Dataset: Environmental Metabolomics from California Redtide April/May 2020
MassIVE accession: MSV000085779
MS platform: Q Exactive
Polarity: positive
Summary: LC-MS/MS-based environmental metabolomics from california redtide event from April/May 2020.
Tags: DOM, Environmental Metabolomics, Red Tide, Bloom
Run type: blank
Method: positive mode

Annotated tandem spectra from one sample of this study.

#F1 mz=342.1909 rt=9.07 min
265.1435 / 100 "C15H21O4+ (C2H7NO2 lost)"
223.0966 / 63 "C12H15O4+"
153.0911 / 48 "C9H13O2+"
307.1546 / 45 "C17H23O5+ (H2O + NH3 lost)"
325.1649 / 31 "C17H25O6+ (NH3 lost)"
165.0911 / 16 "C10H13O2+"
209.0809 / 15 "C11H13O4+"
269.1020 / 14 "C13H17O6+ (C4H11N lost)"
237.1489 / 14 "C14H21O3+"
177.0911 / 13 "C11H13O2+"
171.1016 / 12 "C9H15O3+"
123.0808 / 12
183.1021 / 12 "C10H15O3+"
205.0860 / 11
-> C17H28NO6+; most likely C17H24O6 as [M+NH4]+. No structure assigned.

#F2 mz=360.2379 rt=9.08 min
97.0653 / 100 "C6H9O+"
155.1067 / 80 "C9H15O2+"
95.0861 / 64 "C7H11+"
109.1015 / 50 "C8H13+"
99.0809 / 13 "C6H11O+"
137.0963 / 9
101.0601 / 4
319.1523 / 3
-> C18H34NO6+; most likely C18H30O6 as [M+NH4]+. No structure assigned.

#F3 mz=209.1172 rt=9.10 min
209.1177 / 100 "C12H17O3+ precursor"
181.1222 / 30 "C11H17O2+ (CO lost)"
111.0444 / 26 "C6H7O2+ (C6H10O lost)"
153.0547 / 26 "C8H9O3+ (C4H8 lost)"
191.1066 / 23 "C12H15O2+ (H2O lost)"
163.1117 / 19 "C11H15O+ (CH2O2 lost)"
84.9603 / 18
125.0599 / 17 "C7H9O2+ (C5H8O lost)"
83.0497 / 13 "C5H7O+"
149.0962 / 12 "C10H13O+ (C2H4O2 lost)"
121.1014 / 10
97.0652 / 9 "C6H9O+"
107.0859 / 8 "C8H11+"
145.1011 / 8 "C11H13+ (CH2O2 + H2O lost)"
-> Composition C12H17O3+; not identified further.

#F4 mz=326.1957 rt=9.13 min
127.0755 / 100 "C7H11O2+"
207.1017 / 21 "C12H15O3+"
326.1966 / 20 "C17H28NO5+ precursor"
97.0652 / 13 "C6H9O+"
309.1691 / 13
263.1642 / 12 "C16H23O3+ (CH5NO2 lost)"
179.1068 / 9 "C11H15O2+"
235.0962 / 7
139.0392 / 6 "C7H7O3+"
223.0966 / 6 "C12H15O4+"
165.0909 / 6 "C10H13O2+"
195.1016 / 5 "C11H15O3+"
291.1587 / 5
95.0860 / 4 "C7H11+"
-> C17H28NO5+; most likely C17H24O5 as [M+NH4]+. No structure assigned.

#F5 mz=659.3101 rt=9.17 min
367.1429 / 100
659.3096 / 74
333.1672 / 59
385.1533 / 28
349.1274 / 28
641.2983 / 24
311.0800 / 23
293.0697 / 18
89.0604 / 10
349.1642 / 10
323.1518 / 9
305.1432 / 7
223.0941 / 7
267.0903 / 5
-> No confident match or formula.

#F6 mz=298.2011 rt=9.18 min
179.1067 / 100 "C11H15O2+"
235.1693 / 86 "C15H23O2+ (CH5NO2 lost)"
137.0962 / 46
263.1642 / 43 "C16H23O3+ (H2O + NH3 lost)"
123.0443 / 20 "C7H7O2+"
281.1742 / 17
119.0858 / 14 "C9H11+"
151.1118 / 12 "C10H15O+"
102.0918 / 11
207.1014 / 9
280.1624 / 8
133.1012 / 8 "C10H13+"
225.1120 / 8 "C12H17O4+ (C4H11N lost)"
123.0806 / 7
-> Composition C16H28NO4+; not identified further.

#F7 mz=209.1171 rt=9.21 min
209.1174 / 100 "C12H17O3+ precursor"
163.1117 / 31 "C11H15O+ (CH2O2 lost)"
191.1066 / 27 "C12H15O2+ (H2O lost)"
181.1222 / 26 "C11H17O2+ (CO lost)"
113.0600 / 25 "C6H9O2+ (C6H8O lost)"
111.0443 / 23 "C6H7O2+ (C6H10O lost)"
153.0546 / 22 "C8H9O3+ (C4H8 lost)"
149.0961 / 20 "C10H13O+ (C2H4O2 lost)"
121.1014 / 14
125.0598 / 14 "C7H9O2+ (C5H8O lost)"
83.0497 / 12 "C5H7O+"
84.9603 / 11
145.1011 / 9 "C11H13+ (CH2O2 + H2O lost)"
107.0859 / 7 "C8H11+"
-> Composition C12H17O3+; not identified further.

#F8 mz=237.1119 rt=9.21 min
209.1172 / 100 "C12H17O3+ (CO lost)"
111.0444 / 19 "C6H7O2+"
153.0546 / 19 "C8H9O3+ (C5H8O lost)"
191.1067 / 17 "C12H15O2+ (CH2O2 lost)"
237.1119 / 14 "C13H17O4+ precursor"
181.1222 / 10 "C11H17O2+ (C2O2 lost)"
121.1014 / 9
137.0961 / 8
109.1015 / 6 "C8H13+"
219.1740 / 6
181.0496 / 6 "C9H9O4+ (C4H8 lost)"
125.0600 / 6 "C7H9O2+"
163.1117 / 6 "C11H15O+ (C2H2O3 lost)"
123.0806 / 5
-> Composition C13H17O4+; not identified further.

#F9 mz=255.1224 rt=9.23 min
209.1171 / 100 "C12H17O3+ (CH2O2 lost)"
237.1120 / 34 "C13H17O4+ (H2O lost)"
121.1014 / 33
237.1847 / 27
123.0806 / 20
191.1793 / 18
109.1015 / 17 "C8H13+"
153.0546 / 15 "C8H9O3+"
219.1742 / 12
107.0859 / 11 "C8H11+"
95.0860 / 10 "C7H11+"
99.0809 / 10 "C6H11O+"
111.0444 / 9 "C6H7O2+"
161.1324 / 9
-> Composition C13H19O5+; not identified further.

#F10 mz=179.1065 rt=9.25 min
179.1066 / 100 "C11H15O2+ precursor"
137.0961 / 92
161.0961 / 47 "C11H13O+ (H2O lost)"
133.1013 / 20 "C10H13+ (CH2O2 lost)"
95.0860 / 9 "C7H11+ (C4H4O2 lost)"
109.1015 / 8 "C8H13+ (C3H2O2 lost)"
121.1014 / 8
119.0858 / 7 "C9H11+ (C2H4O2 lost)"
143.0855 / 6 "C11H11+ (2 H2O lost)"
105.0703 / 4 "C8H9+ (C3H6O2 lost)"
109.0651 / 3
123.0808 / 3
-> Composition C11H15O2+; not identified further. Likely class: Organooxygen compounds.

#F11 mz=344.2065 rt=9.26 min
281.1746 / 100 "C16H25O4+ (CH5NO2 lost)"
183.1380 / 70 "C11H19O2+"
253.1070 / 68
207.1016 / 39
344.2066 / 29 "C17H30NO6+ precursor"
309.1697 / 25 "C17H25O5+ (H2O + NH3 lost)"
165.0910 / 21 "C10H13O2+"
271.1174 / 18
179.1066 / 17 "C11H15O2+"
327.1799 / 14
191.1066 / 12
97.0653 / 10 "C6H9O+"
225.1121 / 10 "C12H17O4+"
235.0962 / 10
-> C17H30NO6+; most likely C17H26O6 as [M+NH4]+. No structure assigned.

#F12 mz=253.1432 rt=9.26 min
179.1430 / 100 "C12H19O+ (C2H2O3 lost)"
253.1434 / 73 "C14H21O4+ precursor"
169.0859 / 63 "C9H13O3+ (C5H8O lost)"
197.0809 / 28 "C10H13O4+ (C4H8 lost)"
98.9846 / 24
225.1487 / 15 "C13H21O3+ (CO lost)"
95.0860 / 13 "C7H11+"
123.0807 / 11
109.1015 / 11 "C8H13+"
121.1014 / 9
81.0705 / 9 "C6H9+"
167.1068 / 8 "C10H15O2+ (C4H6O2 lost)"
235.1691 / 8
109.0652 / 8 "C7H9O+"
-> C14H21O4+; most likely C14H20O4 as [M+H]+. No structure assigned.

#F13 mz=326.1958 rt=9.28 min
127.0755 / 100 "C7H11O2+"
326.1969 / 61 "C17H28NO5+ precursor"
281.1747 / 37 "C16H25O4+ (CH3NO lost)"
207.1014 / 33 "C12H15O3+"
225.1120 / 31 "C12H17O4+"
309.1698 / 28 "C17H25O5+ (NH3 lost)"
235.0965 / 27
263.1638 / 20
291.1591 / 20 "C17H23O4+ (H2O + NH3 lost)"
97.0653 / 17 "C6H9O+"
253.1065 / 12
179.1068 / 12 "C11H15O2+"
123.0805 / 12
95.0860 / 10 "C7H11+"
-> C17H28NO5+; most likely C17H24O5 as [M+NH4]+. No structure assigned.

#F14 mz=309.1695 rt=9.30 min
291.1590 / 100 "C17H23O4+ (H2O lost)"
263.1641 / 71 "C16H23O3+ (CH2O2 lost)"
309.1697 / 60 "C17H25O5+ precursor"
207.1016 / 32
253.1068 / 6
245.1537 / 5 "C16H21O2+ (CH2O2 + H2O lost)"
235.0964 / 5
123.0807 / 4
211.0963 / 4
137.0961 / 4
249.1117 / 4
165.0910 / 3 "C10H13O2+"
179.1065 / 3 "C11H15O2+"
225.1121 / 3
-> Level 3: related to the [M+H]+ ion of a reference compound, CC(C(=O)O)=C1CCC2(C)CCC(O)C(C)C2C1=O, with +C2H2O (+42.0106 Da). Ion C17H25O5+, neutral C17H24O5. The formula is firmer than the structure. Co-elutes with F11, which gives this ion as a fragment: possibly formed in the source.

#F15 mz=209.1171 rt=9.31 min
209.1173 / 100 "C12H17O3+ precursor"
111.0444 / 24 "C6H7O2+ (C6H10O lost)"
181.1222 / 24 "C11H17O2+ (CO lost)"
163.1118 / 24 "C11H15O+ (CH2O2 lost)"
191.1066 / 24 "C12H15O2+ (H2O lost)"
153.0547 / 23 "C8H9O3+ (C4H8 lost)"
135.1169 / 19 "C10H15+ (C2H2O3 lost)"
153.1274 / 19 "C10H17O+ (C2O2 lost)"
84.9603 / 18
121.1014 / 17
113.0600 / 16 "C6H9O2+ (C6H8O lost)"
149.0962 / 16 "C10H13O+ (C2H4O2 lost)"
125.0599 / 15 "C7H9O2+ (C5H8O lost)"
107.0859 / 15 "C8H11+"
-> Composition C12H17O3+; not identified further.

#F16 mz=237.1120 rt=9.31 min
209.1173 / 100 "C12H17O3+ (CO lost)"
111.0444 / 21 "C6H7O2+"
153.0546 / 21 "C8H9O3+ (C5H8O lost)"
191.1067 / 17 "C12H15O2+ (CH2O2 lost)"
237.1119 / 14 "C13H17O4+ precursor"
181.1223 / 12 "C11H17O2+ (C2O2 lost)"
121.1014 / 8
137.0962 / 7
125.0600 / 7 "C7H9O2+"
123.0807 / 7
163.1117 / 7 "C11H15O+ (C2H2O3 lost)"
181.0495 / 6 "C9H9O4+ (C4H8 lost)"
83.0498 / 6 "C5H7O+"
219.1742 / 6
-> Composition C13H17O4+; not identified further.

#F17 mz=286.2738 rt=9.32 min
268.2635 / 100 "C17H34NO+ (H2O lost)"
286.2742 / 52 "C17H36NO2+ precursor"
86.0606 / 27 "C4H8NO+"
100.0761 / 14 "C5H10NO+"
104.0710 / 4 "C4H10NO2+"
-> C17H36NO2+; most likely C17H35NO2 as [M+H]+. No structure assigned.

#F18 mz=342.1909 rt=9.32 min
165.0910 / 100 "C10H13O2+"
169.0858 / 91 "C9H13O3+"
207.1379 / 90 "C13H19O2+"
251.0912 / 68
325.1647 / 59 "C17H25O6+ (NH3 lost)"
225.1481 / 58
167.0338 / 52 "C8H7O4+"
197.1534 / 50 "C12H21O2+"
223.0964 / 46 "C12H15O4+"
123.0807 / 40
265.1432 / 40
153.0909 / 38 "C9H13O2+"
111.0808 / 35 "C7H11O+"
307.1552 / 34 "C17H23O5+ (H2O + NH3 lost)"
-> C17H28NO6+; most likely C17H24O6 as [M+NH4]+. No structure assigned.

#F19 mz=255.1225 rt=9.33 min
209.1171 / 100 "C12H17O3+ (CH2O2 lost)"
237.1120 / 35 "C13H17O4+ (H2O lost)"
214.1258 / 27
237.1846 / 20
102.0012 / 19
121.1013 / 17
153.0545 / 14 "C8H9O3+"
191.1793 / 13
109.1014 / 12 "C8H13+"
123.0806 / 10
111.0443 / 9 "C6H7O2+"
219.1742 / 9
191.1064 / 8 "C12H15O2+ (CH2O2 + H2O lost)"
107.0858 / 8 "C8H11+"
-> C13H19O5+; most likely C13H18O5 as [M+H]+. No structure assigned.

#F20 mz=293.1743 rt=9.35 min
275.1641 / 100 "C17H23O3+ (H2O lost)"
293.1747 / 46 "C17H25O4+ precursor"
247.1692 / 26 "C16H23O2+ (CH2O2 lost)"
237.1121 / 22 "C13H17O4+ (C4H8 lost)"
209.1172 / 13 "C12H17O3+ (C5H8O lost)"
219.1744 / 9 "C15H23O+ (C2H2O3 lost)"
265.1796 / 7
191.1067 / 7 "C12H15O2+"
181.0494 / 6
219.1019 / 4 "C13H15O3+ (C4H10O lost)"
-> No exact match. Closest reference: Terrecyclic Acid, C=C1C(=O)CC2C3CCC(C(=O)O)C12CC3(C)C ([M+H]+ 249.1485), shifted by +44.0262 (+C2H4O). Ion C17H25O4+, neutral C17H24O4. Treat the relationship as a lead only.

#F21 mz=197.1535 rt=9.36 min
123.0807 / 100
141.0910 / 96 "C8H13O2+ (C4H8 lost)"
95.0860 / 79 "C7H11+"
197.1537 / 20 "C12H21O2+ precursor"
121.1014 / 20
109.1015 / 20 "C8H13+ (C4H8O2 lost)"
169.0860 / 17
99.0809 / 13 "C6H11O+ (C6H10O lost)"
137.0961 / 12
139.0754 / 11 "C8H11O2+ (C4H10 lost)"
81.0705 / 11 "C6H9+"
151.1482 / 8 "C11H19+ (CH2O2 lost)"
97.0653 / 8 "C6H9O+"
139.1118 / 6 "C9H15O+ (C3H6O lost)"
-> Composition C12H21O2+; not identified further. May be an in-source fragment of F18.

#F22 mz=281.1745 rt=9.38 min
281.1747 / 100 "C16H25O4+ precursor"
165.0910 / 56 "C10H13O2+"
263.1642 / 16 "C16H23O3+ (H2O lost)"
221.1536 / 15 "C14H21O2+ (C2H4O2 lost)"
123.0806 / 14
183.1016 / 9 "C10H15O3+ (C6H10O lost)"
225.1119 / 6
179.1069 / 5 "C11H15O2+"
235.1695 / 3 "C15H23O2+ (CH2O2 lost)"
95.0860 / 3 "C7H11+"
137.0963 / 3
109.1016 / 3 "C8H13+"
121.1015 / 3
203.1428 / 3 "C14H19O+ (C2H6O3 lost)"
-> Composition C16H25O4+; not identified further.

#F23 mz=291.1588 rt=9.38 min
291.1592 / 100 "C17H23O4+ precursor"
263.1641 / 28 "C16H23O3+ (CO lost)"
249.1484 / 27 "C15H21O3+ (C2H2O lost)"
193.0859 / 27 "C11H13O3+ (C6H10O lost)"
207.1019 / 23 "C12H15O3+ (C5H8O lost)"
235.0964 / 23 "C13H15O4+ (C4H8 lost)"
203.1431 / 20 "C14H19O+ (C3H4O3 lost)"
231.1377 / 16
245.1537 / 13 "C16H21O2+ (CH2O2 lost)"
207.1376 / 12 "C13H19O2+ (C4H4O2 lost)"
179.1065 / 10 "C11H15O2+"
137.0961 / 10
165.0912 / 8 "C10H13O2+"
161.0958 / 8 "C11H13O+"
-> Composition C17H23O4+; not identified further.

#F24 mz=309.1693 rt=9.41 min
291.1596 / 100 "C17H23O4+ (H2O lost)"
263.1641 / 78 "C16H23O3+ (CH2O2 lost)"
207.1016 / 46 "C12H15O3+"
231.1379 / 37 "C15H19O2+ (C2H6O3 lost)"
309.1697 / 22 "C17H25O5+ precursor"
291.1950 / 20
235.0965 / 16 "C13H15O4+ (C4H10O lost)"
249.1481 / 16
189.1273 / 14 "C13H17O+"
253.1065 / 12
133.0994 / 11
203.1429 / 10 "C14H19O+"
211.0965 / 8 "C11H15O4+ (C6H10O lost)"
189.0913 / 7 "C12H13O2+"
-> Composition C17H25O5+; not identified further.

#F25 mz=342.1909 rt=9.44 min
165.0911 / 100 "C10H13O2+"
241.1071 / 100 "C12H17O5+"
223.0965 / 78 "C12H15O4+"
269.1018 / 75 "C13H17O6+ (C4H11N lost)"
281.1746 / 43 "C16H25O4+ (CH3NO2 lost)"
123.0807 / 39
167.0340 / 37 "C8H7O4+"
251.0914 / 34
325.1649 / 29 "C17H25O6+ (NH3 lost)"
149.0962 / 25 "C10H13O+"
221.1533 / 24
279.1956 / 21
169.0857 / 21 "C9H13O3+"
177.0910 / 20 "C11H13O2+"
-> C17H28NO6+; most likely C17H24O6 as [M+NH4]+. No structure assigned.

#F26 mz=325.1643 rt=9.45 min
241.1070 / 100 "C12H17O5+ (C5H8O lost)"
223.0966 / 85 "C12H15O4+"
123.0807 / 46
269.1019 / 37 "C13H17O6+ (C4H8 lost)"
149.0961 / 23 "C10H13O+"
109.1016 / 21 "C8H13+"
169.0862 / 20 "C9H13O3+"
121.1013 / 19
177.0912 / 18 "C11H13O2+"
95.0860 / 17 "C7H11+"
111.0808 / 17 "C7H11O+"
153.0911 / 16 "C9H13O2+"
251.0914 / 16 "C13H15O5+ (C4H10O lost)"
107.0860 / 15 "C8H11+"
-> Composition C17H25O6+; not identified further.

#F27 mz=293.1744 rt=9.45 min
275.1641 / 100 "C17H23O3+ (H2O lost)"
293.1737 / 66 "C17H25O4+ precursor"
247.1692 / 29 "C16H23O2+ (CH2O2 lost)"
123.0807 / 13
219.1743 / 10 "C15H23O+ (C2H2O3 lost)"
265.1798 / 9 "C16H25O3+ (CO lost)"
237.1122 / 8 "C13H17O4+ (C4H8 lost)"
191.1069 / 7 "C12H15O2+"
109.1016 / 7
149.0962 / 6 "C10H13O+"
95.0860 / 6 "C7H11+"
219.1017 / 5 "C13H15O3+ (C4H10O lost)"
81.0704 / 5
121.1014 / 5
-> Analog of Terrecyclic Acid (C=C1C(=O)CC2C3CCC(C(=O)O)C12CC3(C)C); mass difference +44.0262, +C2H4O. Likely C17H24O4, observed as [M+H]+. Treat the relationship as a lead only.

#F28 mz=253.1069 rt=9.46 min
207.1016 / 100 "C12H15O3+ (CH2O2 lost)"
235.0964 / 49 "C13H15O4+ (H2O lost)"
179.1066 / 12 "C11H15O2+ (C2H2O3 lost)"
189.0910 / 7 "C12H13O2+ (CH2O2 + H2O lost)"
153.0910 / 6 "C9H13O2+"
109.1015 / 4
111.0808 / 4
143.0339 / 4
125.0234 / 3
93.0704 / 3
-> Composition C13H17O5+; not identified further.

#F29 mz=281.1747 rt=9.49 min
281.1748 / 100 "C16H25O4+ precursor"
165.0910 / 40 "C10H13O2+"
207.1016 / 35 "C12H15O3+ (C4H10O lost)"
263.1644 / 31 "C16H23O3+ (H2O lost)"
123.0806 / 20
221.1537 / 12 "C14H21O2+ (C2H4O2 lost)"
225.1119 / 9
179.1069 / 9 "C11H15O2+"
109.1015 / 9 "C8H13+"
121.1013 / 8
95.0860 / 8 "C7H11+"
235.1688 / 8
119.0858 / 7 "C9H11+"
137.0961 / 7
-> Composition C16H25O4+; not identified further. Co-elutes with F25, which gives this ion as a fragment: possibly formed in the source.

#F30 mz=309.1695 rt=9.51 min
207.1015 / 100 "C12H15O3+"
235.0963 / 66 "C13H15O4+ (C4H10O lost)"
291.1596 / 46 "C17H23O4+ (H2O lost)"
231.1378 / 35 "C15H19O2+ (C2H6O3 lost)"
309.1689 / 26 "C17H25O5+ precursor"
115.0756 / 25 "C6H11O2+"
253.1069 / 23 "C13H17O5+ (C4H8 lost)"
263.1647 / 22 "C16H23O3+ (CH2O2 lost)"
249.1483 / 16
123.0806 / 15
291.1954 / 15
189.1271 / 13 "C13H17O+"
179.1065 / 13 "C11H15O2+"
95.0861 / 12 "C7H11+"
-> Composition C17H25O5+; not identified further.

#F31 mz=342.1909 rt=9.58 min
127.0755 / 100 "C7H11O2+"
325.1648 / 71 "C17H25O6+ (NH3 lost)"
83.0862 / 64 "C6H11+"
153.0911 / 38 "C9H13O2+"
269.1019 / 28 "C13H17O6+ (C4H11N lost)"
251.0914 / 22
223.0964 / 19 "C12H15O4+"
109.0652 / 17 "C7H9O+"
169.0861 / 16 "C9H13O3+"
209.0809 / 14 "C11H13O4+"
265.1431 / 13
85.0654 / 11 "C5H9O+"
241.1068 / 10
145.0861 / 9 "C7H13O3+"
-> C17H28NO6+; most likely C17H24O6 as [M+NH4]+. No structure assigned.

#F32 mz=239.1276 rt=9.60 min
165.0546 / 100 "C9H9O3+ (C4H10O lost)"
123.0442 / 97 "C7H7O2+"
183.0652 / 27 "C9H11O4+ (C4H8 lost)"
123.0805 / 16
109.1015 / 16 "C8H13+"
179.1065 / 12 "C11H15O2+ (C2H4O2 lost)"
95.0860 / 10 "C7H11+"
183.1013 / 10 "C10H15O3+ (C3H4O lost)"
123.1169 / 8 "C9H15+"
137.0961 / 6
121.1014 / 6
221.1175 / 5 "C13H17O3+ (H2O lost)"
198.1852 / 5
165.0910 / 5 "C10H13O2+ (C3H6O2 lost)"
-> Composition C13H19O4+; not identified further.

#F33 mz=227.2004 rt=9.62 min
109.1015 / 100 "C8H13+"
95.0860 / 100 "C7H11+"
151.1481 / 93 "C11H19+ (C3H8O2 lost)"
191.1793 / 73 "C14H23+ (2 H2O lost)"
121.1014 / 64
149.1325 / 57 "C11H17+ (C3H10O2 lost)"
135.1169 / 56
123.1170 / 45 "C9H15+"
107.0858 / 39 "C8H11+"
83.0861 / 27 "C6H11+"
81.0705 / 26 "C6H9+"
85.0653 / 18 "C5H9O+"
186.1852 / 16
90.9771 / 14
-> Composition C14H27O2+; not identified further.
